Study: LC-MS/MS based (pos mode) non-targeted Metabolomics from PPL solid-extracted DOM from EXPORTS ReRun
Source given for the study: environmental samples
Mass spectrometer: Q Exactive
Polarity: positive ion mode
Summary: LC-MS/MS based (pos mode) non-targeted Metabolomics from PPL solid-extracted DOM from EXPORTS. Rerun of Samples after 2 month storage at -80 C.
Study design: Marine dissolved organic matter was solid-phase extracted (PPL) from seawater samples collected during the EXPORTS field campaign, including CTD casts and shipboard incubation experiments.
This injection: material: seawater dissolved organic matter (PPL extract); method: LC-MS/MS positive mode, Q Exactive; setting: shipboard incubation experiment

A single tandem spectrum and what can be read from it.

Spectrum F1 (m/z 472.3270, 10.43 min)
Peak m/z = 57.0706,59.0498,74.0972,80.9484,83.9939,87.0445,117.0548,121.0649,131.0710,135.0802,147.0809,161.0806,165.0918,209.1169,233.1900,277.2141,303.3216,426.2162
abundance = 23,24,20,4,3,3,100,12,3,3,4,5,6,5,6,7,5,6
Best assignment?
The ion is C25H46NO7+.
Annotated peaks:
57.0706 = C4H9+
59.0498 = C3H7O+
117.0548 = C5H9O3+
121.0649 = C8H9O+
161.0806 = C7H13O4+
165.0918 = C10H13O2+
209.1169 = C12H17O3+
233.1900 = C16H25O+
